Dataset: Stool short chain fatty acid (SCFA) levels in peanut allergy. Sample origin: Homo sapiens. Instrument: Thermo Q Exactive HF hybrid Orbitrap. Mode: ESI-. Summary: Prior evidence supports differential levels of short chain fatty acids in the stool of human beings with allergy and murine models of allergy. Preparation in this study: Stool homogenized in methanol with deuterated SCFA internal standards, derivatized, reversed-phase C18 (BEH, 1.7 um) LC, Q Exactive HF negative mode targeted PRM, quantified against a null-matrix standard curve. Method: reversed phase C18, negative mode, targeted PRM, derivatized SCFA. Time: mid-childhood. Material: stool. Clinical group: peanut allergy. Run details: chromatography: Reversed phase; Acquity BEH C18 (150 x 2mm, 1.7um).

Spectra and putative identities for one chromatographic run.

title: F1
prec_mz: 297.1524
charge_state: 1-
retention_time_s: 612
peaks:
170.0033/1
183.0112/14 C8H7O3S-
198.0349/1
297.1523/100 C16H25O3S- precursor
$$$$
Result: Ion C16H25O3S-, likely [M-H]- of C16H26O3S; structure open. Class: Benzene and substituted derivatives.
Structure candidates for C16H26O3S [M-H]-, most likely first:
  4-decan-3-ylbenzenesulfonic acid, CCCCCCCC(CC)c1ccc(S(=O)(=O)O)cc1 (19%)
  4-decan-2-ylbenzenesulfonic acid, CCCCCCCCC(C)c1ccc(S(=O)(=O)O)cc1 (7%)
  4-decylbenzenesulfonic acid, CCCCCCCCCCc1ccc(S(=O)(=O)O)cc1 (5%)
  4-decan-5-ylbenzenesulfonic acid, CCCCCC(CCCC)c1ccc(S(=O)(=O)O)cc1 (4%)
  C10-LAS, CCCCCCC(CCC)c1ccc(S(=O)(=O)O)cc1 (4%)
  something else (61%)

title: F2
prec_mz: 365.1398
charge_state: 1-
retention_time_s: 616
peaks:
183.0109/4
297.1524/100 C16H25O3S-
365.1413/4 C17H26NaO5S- precursor
$$$$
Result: Ion C17H26NaO5S-, likely [M-H+HCOONa]- of C16H26O3S; structure open. Class: Benzene and substituted derivatives. This ion alone may not settle the call.

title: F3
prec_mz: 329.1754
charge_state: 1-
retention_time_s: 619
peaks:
57.0332/2
149.0964/1 C10H13O-
170.0715/1
171.0787/1
189.0926/2
227.1430/7 C16H19O-
267.1767/1
285.1853/2 C19H25O2-
329.1755/100 C20H25O4- precursor
$$$$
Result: Putatively 15-Hydroxy-7-oxodehydroabietic acid (C20H26O4, [M-H]-): CC(C)(O)c1ccc2c(c1)C(=O)CC1C(C)(C(=O)O)CCCC21C. (Prenol lipids)

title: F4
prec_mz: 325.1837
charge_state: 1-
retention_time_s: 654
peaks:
170.0027/1
183.0111/14 C8H7O3S-
184.0193/1
197.0275/1 C9H9O3S-
325.1837/100 C18H29O3S- precursor
$$$$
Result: Ion C18H29O3S-, likely [M-H]- of C18H30O3S; structure open. Class: Benzene and substituted derivatives.
Structure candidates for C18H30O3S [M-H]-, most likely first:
  4-dodecan-3-ylbenzenesulfonic acid, CCCCCCCCCC(CC)c1ccc(S(=O)(=O)O)cc1 (17%)
  4-dodecan-6-ylbenzenesulfonic acid, CCCCCCC(CCCCC)c1ccc(S(=O)(=O)O)cc1 (12%)
  4-dodecan-2-ylbenzenesulfonic acid, CCCCCCCCCCC(C)c1ccc(S(=O)(=O)O)cc1 (6%)
  Dodecylbenzenesulfonic acid, CCCCCCCCCCCCc1ccc(S(=O)(=O)O)cc1 (5%)
  something else (60%)

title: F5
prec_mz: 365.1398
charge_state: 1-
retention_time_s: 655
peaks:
183.0106/3
184.0186/3
297.1524/100 C16H25O3S-
365.1397/4 C17H26NaO5S- precursor
$$$$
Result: Ion C17H26NaO5S-, likely [M-H+HCOONa]- of C16H26O3S; structure open. Class: Benzene and substituted derivatives. This ion alone may not settle the call.

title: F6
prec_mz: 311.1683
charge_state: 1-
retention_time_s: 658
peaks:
137.9923/1
147.0898/1
183.0113/10 C8H7O3S-
184.0185/2 C8H8O3S-•
197.0271/2 C9H9O3S-
198.0343/1 C9H10O3S-•
208.2026/1
311.1681/100 C17H27O3S- precursor
$$$$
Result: Ion C17H27O3S-, likely [M-H]- of C17H28O3S; structure open. Class: Benzene and substituted derivatives.
Structure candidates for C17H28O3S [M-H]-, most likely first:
  4-undecan-3-ylbenzenesulfonic acid, CCCCCCCCC(CC)c1ccc(S(=O)(=O)O)cc1 (13%)
  4-undecan-6-ylbenzenesulfonic acid, CCCCCC(CCCCC)c1ccc(S(=O)(=O)O)cc1 (11%)
  C11-LAS, CCCCCCC(CCCC)c1ccc(S(=O)(=O)O)cc1 (7%)
  4-undecan-2-ylbenzenesulfonic acid, CCCCCCCCCC(C)c1ccc(S(=O)(=O)O)cc1 (7%)
  something else (62%)
